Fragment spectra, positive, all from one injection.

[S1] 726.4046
[70.065, 12] C4H8N+
[72.081, 8] C4H10N+
[86.096, 14] C5H12N+
[169.133, 34] C9H17N2O+
[187.108, 100] C8H15N2O3+
[187.144, 8] C9H19N2O2+
[188.112, 10]
[197.129, 42] C10H17N2O2+
[209.093, 7] C10H13N2O3+
[215.139, 11] C10H19N2O3+
[227.103, 11]
[326.171, 15]
[328.150, 11]
[726.401, 92] C33H56N7O11+ (precursor)
What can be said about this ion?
C33H56N7O11+; most likely C33H55N7O11 as [M+H]+. No structure assigned. Likely class: Polypeptides. RT = 314 s

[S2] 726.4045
[70.065, 13] C4H8N+
[86.096, 17] C5H12N+
[169.134, 33] C9H17N2O+
[187.108, 99] C8H15N2O3+
[187.144, 8] C9H19N2O2+
[188.111, 9]
[197.129, 47] C10H17N2O2+
[209.092, 8] C10H13N2O3+
[215.139, 15] C10H19N2O3+
[227.103, 12]
[326.171, 16]
[328.150, 11]
[540.303, 7]
[726.401, 100] C33H56N7O11+ (precursor)
Identity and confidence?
C33H56N7O11+; most likely C33H55N7O11 as [M+H]+. No structure assigned. Likely class: Polypeptides. RT = 317 s

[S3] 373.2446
[70.065, 24] C4H8N+
[72.080, 9] C4H10N+
[84.045, 13] C4H6NO+
[86.096, 100] C5H12N+
[112.112, 12] C7H14N+
[116.070, 10] C5H10NO2+
[136.076, 12] C8H10NO+
[197.128, 9] C10H17N2O2+ (C7H16N2O3 lost)
[199.180, 17] C11H23N2O+ (C6H10N2O4 lost)
[215.140, 10] C10H19N2O3+ (C7H14N2O2 lost)
[227.176, 15] C12H23N2O2+ (C5H10N2O3 lost)
[242.150, 30] C11H20N3O3+ (C6H13NO2 lost)
[243.134, 30] C11H19N2O4+ (C6H14N2O lost)
[373.245, 11] C17H33N4O5+ (precursor)
Identity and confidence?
C17H33N4O5+; most likely C17H32N4O5 as [M+H]+. No structure assigned. RT = 317 s

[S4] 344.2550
[70.065, 29] C4H8N+
[72.081, 20] C4H10N+
[84.081, 11] C5H10N+
[86.096, 100] C5H12N+
[87.099, 6]
[129.102, 9] C6H13N2O+
[185.165, 28] C10H21N2O+ (C7H13NO3 lost)
[199.181, 9] C11H23N2O+ (C6H11NO3 lost)
[211.145, 5] C11H19N2O2+ (C6H15NO2 lost)
[213.160, 22] C11H21N2O2+ (C6H13NO2 lost)
[227.176, 10] C12H23N2O2+ (C5H11NO2 lost)
[229.155, 30] C11H21N2O3+ (C6H13NO lost)
[230.158, 6]
[342.238, 11]
Annotation?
C17H34N3O4+; most likely C17H33N3O4 as [M+H]+. No structure assigned. RT = 318 s

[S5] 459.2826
[70.065, 13] C4H8N+
[72.081, 33] C4H10N+
[86.096, 100] C5H12N+
[120.081, 20] C8H10N+
[129.102, 8] C6H13N2O+
[136.077, 12] C8H10NO+
[171.149, 7] C9H19N2O+
[185.165, 35] C10H21N2O+
[199.180, 7] C11H23N2O+
[213.159, 29] C11H21N2O2+
[227.174, 9] C12H23N2O2+
[229.118, 9] C10H17N2O4+
[247.129, 50] C10H19N2O5+
[459.280, 19] C21H39N4O7+ (precursor)
Which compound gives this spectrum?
C21H39N4O7+; most likely C21H38N4O7 as [M+H]+. No structure assigned. RT = 318 s

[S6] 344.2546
[70.065, 35] C4H8N+
[72.080, 22] C4H10N+
[84.080, 9] C5H10N+
[86.096, 100] C5H12N+
[129.103, 10] C6H13N2O+
[183.150, 8] C10H19N2O+ (C7H15NO3 lost)
[185.165, 44] C10H21N2O+ (C7H13NO3 lost)
[199.181, 16] C11H23N2O+ (C6H11NO3 lost)
[211.143, 8] C11H19N2O2+ (C6H15NO2 lost)
[213.160, 44] C11H21N2O2+ (C6H13NO2 lost)
[227.176, 14] C12H23N2O2+ (C5H11NO2 lost)
[229.155, 58] C11H21N2O3+ (C6H13NO lost)
[230.158, 10]
[342.239, 27]
What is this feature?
C17H34N3O4+; most likely C17H33N3O4 as [M+H]+. No structure assigned. RT = 320 s

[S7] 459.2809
[70.065, 12] C4H8N+
[72.080, 28] C4H10N+
[86.096, 100] C5H12N+
[120.080, 15] C8H10N+
[129.102, 7] C6H13N2O+
[136.076, 6] C8H10NO+
[185.165, 23] C10H21N2O+
[199.181, 8] C11H23N2O+
[213.160, 26] C11H21N2O2+
[227.176, 12] C12H23N2O2+
[233.151, 9] C10H21N2O4+
[247.129, 38] C10H19N2O5+
[261.144, 10] C11H21N2O5+ (C10H18N2O2 lost)
[459.283, 14] C21H39N4O7+ (precursor)
Identity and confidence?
C21H39N4O7+; most likely C21H38N4O7 as [M+H]+. No structure assigned. RT = 320 s

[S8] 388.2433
[70.065, 14] C4H8N+
[72.081, 30] C4H10N+
[84.044, 13] C4H6NO+
[86.097, 100] C5H12N+
[112.112, 12] C7H14N+
[116.070, 11] C5H10NO2+
[129.102, 11] C6H13N2O+
[141.102, 10] C7H13N2O+
[144.067, 11] C9H8N2+•
[159.091, 18] C10H11N2+
[162.076, 43] C6H12NO4+
[199.144, 15] C10H19N2O2+ (C8H15NO4 lost)
[199.181, 23] C11H23N2O+ (C7H11NO5 lost)
[227.175, 29] C12H23N2O2+ (C6H11NO4 lost)
Identity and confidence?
C18H34N3O6+; most likely C18H33N3O6 as [M+H]+. No structure assigned. RT = 320 s

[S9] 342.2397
[70.065, 63] C4H8N+
[72.081, 12] C4H10N+
[84.081, 7] C5H10N+
[86.096, 67] C5H12N+
[129.103, 8] C6H13N2O+
[183.149, 14] C10H19N2O+ (C7H13NO3 lost)
[185.165, 24]
[199.182, 8]
[211.144, 17] C11H19N2O2+ (C6H13NO2 lost)
[213.160, 28]
[227.176, 7]
[229.155, 100] C11H21N2O3+ (C6H11NO lost)
[230.158, 11]
[342.239, 54] C17H32N3O4+ (precursor)
What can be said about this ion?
Level 3: C17H31N3O4 | [M+H]+ | diprotin A or isomer | CCC(C)C(N)C(=O)N1CCCC1C(=O)NC(C(=O)O)C(C)CC. (Carboxylic acids and derivatives). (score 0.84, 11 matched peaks). RT = 321 s

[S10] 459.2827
[70.065, 15] C4H8N+
[72.081, 28] C4H10N+
[86.096, 100] C5H12N+
[120.080, 8] C8H10N+
[185.165, 24] C10H21N2O+
[199.181, 9] C11H23N2O+
[213.160, 23] C11H21N2O2+
[227.175, 9] C12H23N2O2+
[233.149, 11] C10H21N2O4+
[243.133, 7] C11H19N2O4+
[247.129, 37] C10H19N2O5+
[261.144, 8] C11H21N2O5+ (C10H18N2O2 lost)
[326.245, 7]
[459.281, 20] C21H39N4O7+ (precursor)
Identity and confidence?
C21H39N4O7+; most likely C21H38N4O7 as [M+H]+. No structure assigned. RT = 321 s

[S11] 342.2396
[70.065, 67] C4H8N+
[72.081, 11] C4H10N+
[84.080, 5] C5H10N+
[86.096, 64] C5H12N+
[129.102, 7] C6H13N2O+
[183.149, 10] C10H19N2O+ (C7H13NO3 lost)
[185.164, 23]
[199.180, 6]
[211.143, 19] C11H19N2O2+ (C6H13NO2 lost)
[213.159, 23]
[227.176, 6]
[229.155, 100] C11H21N2O3+ (C6H11NO lost)
[230.158, 11]
[342.239, 59] C17H32N3O4+ (precursor)
Identity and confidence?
C17H31N3O4, seen as [M+H]+. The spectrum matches diprotin A, CCC(C)C(N)C(=O)N1CCCC1C(=O)NC(C(=O)O)C(C)CC (MSI level 2). A positional isomer or stereoisomer could give the same spectrum. Compound class: Organic acids and derivatives > Carboxylic acids and derivatives. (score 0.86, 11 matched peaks). RT = 322 s

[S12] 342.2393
[70.065, 94] C4H8N+
[72.080, 18] C4H10N+
[84.081, 6] C5H10N+
[86.097, 100] C5H12N+
[120.081, 6]
[183.149, 9] C10H19N2O+ (C7H13NO3 lost)
[185.165, 25]
[199.181, 5]
[211.144, 13] C11H19N2O2+ (C6H13NO2 lost)
[213.161, 25]
[227.175, 6]
[229.155, 98] C11H21N2O3+ (C6H11NO lost)
[230.158, 12]
[342.239, 53] C17H32N3O4+ (precursor)
Identity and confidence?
Formula C17H31N3O4, ion [M+H]+. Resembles diprotin A (CCC(C)C(N)C(=O)N1CCCC1C(=O)NC(C(=O)O)C(C)CC) but not peak for peak; possibly an isomer. Belongs to Carboxylic acids and derivatives. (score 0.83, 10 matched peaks). RT = 324 s

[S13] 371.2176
[70.065, 22] C4H8N+
[72.081, 11] C4H10N+
[84.044, 9] C4H6NO+
[84.081, 7] C5H10N+
[86.096, 100] C5H12N+
[102.055, 7] C4H8NO2+
[112.112, 7] C7H14N+
[120.081, 11] C8H10N+
[129.102, 9] C6H13N2O+
[132.102, 11] C6H14NO2+
[197.129, 8] C10H17N2O2+ (C8H14O4 lost)
[215.139, 19] C10H19N2O3+ (C8H12O3 lost)
[242.151, 31]
[243.135, 46] C11H19N2O4+ (C7H12O2 lost)
Identity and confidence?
The ion is C18H31N2O6+. This ion alone may not settle the call. RT = 324 s

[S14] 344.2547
[70.065, 31] C4H8N+
[72.081, 18] C4H10N+
[84.081, 5] C5H10N+
[86.096, 100] C5H12N+
[87.100, 6]
[185.165, 32] C10H21N2O+ (C7H13NO3 lost)
[199.181, 10] C11H23N2O+ (C6H11NO3 lost)
[211.145, 5] C11H19N2O2+ (C6H15NO2 lost)
[213.160, 30] C11H21N2O2+ (C6H13NO2 lost)
[227.176, 10] C12H23N2O2+ (C5H11NO2 lost)
[229.155, 31] C11H21N2O3+ (C6H13NO lost)
[231.169, 6] C11H23N2O3+ (C6H11NO lost)
[342.239, 14]
[344.254, 5] C17H34N3O4+ (precursor)
Best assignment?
C17H34N3O4+; most likely C17H33N3O4 as [M+H]+. No structure assigned. RT = 325 s

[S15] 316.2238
[86.096, 100] C5H12N+
[87.099, 5]
[120.081, 4] C8H10N+ (C7H20N2O4 lost)
[132.102, 12] C6H14NO2+ (C9H16N2O2 lost)
[146.060, 6] C9H8NO+ (C6H22N2O3 lost)
[157.134, 29] C8H17N2O+ (C7H13NO3 lost)
[159.091, 4] C10H11N2+ (C5H19NO4 lost)
[185.129, 49] C9H17N2O2+ (C6H13NO2 lost)
[186.131, 6]
[188.071, 14]
[203.139, 23] C9H19N2O3+ (C6H11NO lost)
[205.098, 13]
[316.224, 6] C15H30N3O4+ (precursor)
Identity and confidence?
C15H30N3O4+; most likely C15H29N3O4 as [M+H]+. No structure assigned. RT = 325 s.
Candidates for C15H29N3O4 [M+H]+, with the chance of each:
  13% Leu-Ala-Leu, CC(C)CC(N)C(=O)NC(C)C(=O)NC(CC(C)C)C(=O)O
  87% other

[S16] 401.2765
[70.065, 10] C4H8N+
[72.080, 34] C4H10N+
[86.096, 100] C5H12N+
[112.112, 8] C7H14N+
[120.081, 8] C8H10N+
[143.119, 8] C7H15N2O+
[171.112, 6] C8H15N2O2+
[185.165, 34] C10H21N2O+
[189.123, 54] C8H17N2O3+
[213.160, 37] C11H21N2O2+ (C8H16N2O3 lost)
[214.164, 7]
[231.170, 6] C11H23N2O3+ (C8H14N2O2 lost)
[326.244, 8] C17H32N3O3+ (C2H5NO2 lost)
[401.276, 11] C19H37N4O5+ (precursor)
What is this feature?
C19H37N4O5+; most likely C19H36N4O5 as [M+H]+. No structure assigned. Likely class: Polypeptides. RT = 325 s

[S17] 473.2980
[70.065, 14] C4H8N+
[72.081, 23] C4H10N+
[86.096, 100] C5H12N+
[120.081, 8] C8H10N+
[129.102, 7] C6H13N2O+
[162.077, 10] C6H12NO4+
[185.165, 20] C10H21N2O+
[199.180, 17] C11H23N2O+
[213.160, 14] C11H21N2O2+
[227.175, 22] C12H23N2O2+
[229.155, 6] C11H21N2O3+
[247.129, 23] C10H19N2O5+
[261.144, 35] C11H21N2O5+
[473.297, 18] C22H41N4O7+ (precursor)
What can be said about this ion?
C22H41N4O7+; most likely C22H40N4O7 as [M+H]+. No structure assigned. RT = 326 s

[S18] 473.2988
[70.065, 10] C4H8N+
[72.081, 27] C4H10N+
[84.044, 8] C4H6NO+
[86.096, 100] C5H12N+
[129.102, 8] C6H13N2O+
[162.076, 21] C6H12NO4+
[185.165, 25] C10H21N2O+
[199.180, 13] C11H23N2O+
[213.160, 17] C11H21N2O2+
[227.175, 14] C12H23N2O2+
[229.154, 10] C11H21N2O3+
[247.129, 19] C10H19N2O5+
[261.145, 42] C11H21N2O5+
[473.297, 22] C22H41N4O7+ (precursor)
Which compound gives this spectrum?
C22H41N4O7+; most likely C22H40N4O7 as [M+H]+. No structure assigned. RT = 327 s

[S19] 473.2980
[70.065, 12] C4H8N+
[72.081, 34] C4H10N+
[86.096, 100] C5H12N+
[129.102, 10] C6H13N2O+
[144.066, 9] C6H10NO3+
[162.076, 23] C6H12NO4+
[185.165, 30] C10H21N2O+
[199.180, 9] C11H23N2O+
[213.160, 26] C11H21N2O2+
[227.175, 8] C12H23N2O2+
[229.155, 9] C11H21N2O3+
[261.145, 51] C11H21N2O5+
[312.227, 11] C16H30N3O3+ (C6H11NO4 lost)
[473.298, 25] C22H41N4O7+ (precursor)
Identity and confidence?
C22H41N4O7+; most likely C22H40N4O7 as [M+H]+. No structure assigned. RT = 328 s

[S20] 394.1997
[70.065, 27] C4H8N+
[72.081, 17] C4H10N+
[86.096, 73] C5H12N+
[120.081, 100] C8H10N+
[129.102, 13] C6H13N2O+
[136.076, 25] C8H10NO+
[166.086, 16] C9H12NO2+
[201.124, 12] C9H17N2O3+ (C10H11NO3 lost)
[229.118, 32] C10H17N2O4+ (C9H11NO2 lost)
[249.124, 14]
[263.139, 10]
[277.118, 23]
[281.115, 13]
[394.196, 13] C19H28N3O6+ (precursor)
Best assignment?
Tentative: Glu-Val-Phe (C19H27N3O6, [M+H]+), CC(C)C(NC(=O)C(N)CCC(=O)O)C(=O)NC(Cc1ccccc1)C(=O)O, or a close isomer. RT = 328 s

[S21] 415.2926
[70.065, 14] C4H8N+
[72.081, 19] C4H10N+
[86.096, 100] C5H12N+
[87.100, 6]
[116.071, 13] C5H10NO2+
[120.081, 12] C8H10N+
[127.086, 7] C6H11N2O+
[129.102, 8] C6H13N2O+
[189.124, 29] C8H17N2O3+
[199.181, 21] C11H23N2O+
[203.138, 9] C9H19N2O3+
[213.160, 8] C11H21N2O2+
[227.176, 38] C12H23N2O2+ (C8H16N2O3 lost)
[415.290, 7] C20H39N4O5+ (precursor)
What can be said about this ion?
C20H39N4O5+; most likely C20H38N4O5 as [M+H]+. No structure assigned. RT = 331 s

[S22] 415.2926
[70.065, 17] C4H8N+
[72.080, 14] C4H10N+
[86.096, 100] C5H12N+
[116.071, 15] C5H10NO2+
[120.081, 11] C8H10N+
[127.087, 7] C6H11N2O+
[129.102, 11] C6H13N2O+
[185.164, 8] C10H21N2O+
[189.123, 27] C8H17N2O3+
[199.181, 26] C11H23N2O+
[203.139, 11] C9H19N2O3+
[213.159, 10] C11H21N2O2+
[227.176, 37] C12H23N2O2+ (C8H16N2O3 lost)
[415.292, 9] C20H39N4O5+ (precursor)
What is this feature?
C20H39N4O5+; most likely C20H38N4O5 as [M+H]+. No structure assigned. RT = 332 s

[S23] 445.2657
[70.065, 12] C4H8N+
[72.081, 41] C4H10N+
[86.096, 100] C5H12N+
[116.071, 18] C5H10NO2+
[157.133, 14] C8H17N2O+
[185.128, 14] C9H17N2O2+
[187.108, 32] C8H15N2O3+
[201.123, 14] C9H17N2O3+
[215.101, 18] C9H15N2O4+
[231.170, 19] C11H23N2O3+
[261.144, 16] C11H21N2O5+ (C9H16N2O2 lost)
[314.171, 18] C14H24N3O5+ (C6H13NO2 lost)
[328.186, 11] C15H26N3O5+ (C5H11NO2 lost)
[445.262, 12] C20H37N4O7+ (precursor)
Annotation?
C20H37N4O7+; most likely C20H36N4O7 as [M+H]+. No structure assigned. RT = 334 s

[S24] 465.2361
[70.065, 9] C4H8N+
[72.081, 11] C4H10N+
[86.096, 100] C5H12N+
[102.055, 8] C4H8NO2+
[120.081, 87] C8H10N+
[129.102, 10] C6H13N2O+
[143.117, 25] C7H15N2O+
[148.060, 9] C5H10NO4+
[166.087, 9] C9H12NO2+
[177.102, 9] C10H13N2O+
[205.097, 9] C11H13N2O2+
[261.146, 19] C14H19N3O2+•
[318.179, 23] C17H24N3O3+ (C5H9NO4 lost)
[465.233, 42] C22H33N4O7+ (precursor)
Identity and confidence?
C22H33N4O7+; most likely C22H32N4O7 as [M+H]+. No structure assigned. Likely class: Polypeptides. RT = 334 s

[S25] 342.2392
[70.065, 93] C4H8N+
[71.068, 4]
[72.080, 9] C4H10N+
[86.096, 53] C5H12N+
[183.149, 13] C10H19N2O+ (C7H13NO3 lost)
[185.165, 15]
[211.144, 19] C11H19N2O2+ (C6H13NO2 lost)
[213.160, 12]
[229.155, 100] C11H21N2O3+ (C6H11NO lost)
[230.158, 12]
[342.239, 59] C17H32N3O4+ (precursor)
What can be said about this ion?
[M+H]+ of diprotin A (C17H31N3O4); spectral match. CCC(C)C(N)C(=O)N1CCCC1C(=O)NC(C(=O)O)C(C)CC Isomers are not excluded. Compound class: Carboxylic acids and derivatives. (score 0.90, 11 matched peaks). RT = 336 s

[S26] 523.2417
[70.065, 14] C4H8N+
[86.096, 99] C5H12N+
[120.081, 100] C8H10N+
[121.084, 9]
[136.076, 10] C8H10NO+
[146.097, 11] C10H12N+
[148.061, 14] C5H10NO4+
[201.124, 27] C9H17N2O3+
[217.097, 9] C12H13N2O2+
[235.109, 19] C12H15N2O3+
[261.144, 38] C11H21N2O5+
[263.103, 14] C13H15N2O4+
[376.187, 21] C19H26N3O5+ (C5H9NO4 lost)
[523.239, 49] C24H35N4O9+ (precursor)
Which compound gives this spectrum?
C24H35N4O9+; most likely C24H34N4O9 as [M+H]+. No structure assigned. Likely class: Polypeptides. RT = 338 s.
Candidates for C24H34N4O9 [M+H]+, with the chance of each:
  16% CC(C)CC(NC(=O)C(CC(=O)O)NC(=O)C(N)Cc1ccccc1)C(=O)NC(CCC(=O)O)C(=O)O (in silico)
  84% other

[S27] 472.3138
[72.081, 24] C4H10N+
[86.096, 100] C5H12N+
[112.112, 8] C7H14N+
[120.080, 12] C8H10N+
[129.102, 14] C6H13N2O+
[185.165, 26] C10H21N2O+
[199.181, 11] C11H23N2O+
[213.160, 15] C11H21N2O2+
[227.175, 14] C12H23N2O2+
[247.129, 15] C10H19N2O5+
[260.161, 26] C11H22N3O4+
[261.145, 14] C11H21N2O5+
[326.245, 11]
[472.312, 13] C22H42N5O6+ (precursor)
Identity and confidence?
C22H42N5O6+; most likely C22H41N5O6 as [M+H]+. No structure assigned. RT = 338 s

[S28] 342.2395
[70.065, 97] C4H8N+
[72.081, 8] C4H10N+
[86.096, 48] C5H12N+
[98.060, 4] C5H8NO+
[132.101, 4] C6H14NO2+
[183.150, 14] C10H19N2O+ (C7H13NO3 lost)
[185.165, 11]
[211.145, 21] C11H19N2O2+ (C6H13NO2 lost)
[213.160, 13]
[229.155, 100] C11H21N2O3+ (C6H11NO lost)
[230.158, 12]
[342.239, 63] C17H32N3O4+ (precursor)
Which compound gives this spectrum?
Putatively diprotin A (C17H31N3O4, [M+H]+): CCC(C)C(N)C(=O)N1CCCC1C(=O)NC(C(=O)O)C(C)CC Regioisomers cannot be ruled out by MS2. Compound class: Organic acids and derivatives / Carboxylic acids and derivatives. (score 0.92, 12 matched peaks). RT = 339 s

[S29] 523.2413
[70.065, 12] C4H8N+
[86.096, 78] C5H12N+
[120.081, 100] C8H10N+
[121.084, 10]
[136.076, 10] C8H10NO+
[146.096, 17] C10H12N+
[148.060, 10] C5H10NO4+
[201.123, 24] C9H17N2O3+
[217.096, 8] C12H13N2O2+
[235.108, 18] C12H15N2O3+
[261.144, 35] C11H21N2O5+
[263.103, 16] C13H15N2O4+
[376.185, 18] C19H26N3O5+ (C5H9NO4 lost)
[523.239, 42] C24H35N4O9+ (precursor)
What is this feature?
C24H35N4O9+; most likely C24H34N4O9 as [M+H]+. No structure assigned. Likely class: Polypeptides. RT = 340 s.
Candidates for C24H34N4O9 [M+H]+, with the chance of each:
  16% CC(C)CC(NC(=O)C(CC(=O)O)NC(=O)C(N)Cc1ccccc1)C(=O)NC(CCC(=O)O)C(=O)O (in silico)
  84% other

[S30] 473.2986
[70.065, 13] C4H8N+
[72.080, 18] C4H10N+
[86.096, 100] C5H12N+
[120.081, 9] C8H10N+
[129.102, 14] C6H13N2O+
[185.165, 9] C10H21N2O+
[199.182, 12]
[201.123, 6] C9H17N2O3+
[213.160, 10] C11H21N2O2+
[227.175, 14] C12H23N2O2+
[229.155, 7] C11H21N2O3+
[247.130, 24] C10H19N2O5+
[261.145, 14] C11H21N2O5+
[473.294, 16] C22H41N4O7+ (precursor)
What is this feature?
C22H41N4O7+; most likely C22H40N4O7 as [M+H]+. No structure assigned. RT = 341 s

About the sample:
Sample origin: Vibrio coralliilyticus
Mass spectrometer: impact II
Preparation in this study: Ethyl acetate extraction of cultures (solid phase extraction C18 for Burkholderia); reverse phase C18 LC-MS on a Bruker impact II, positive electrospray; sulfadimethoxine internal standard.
Material: bacterial culture from coral isolate
Extract: fresh (wet) material
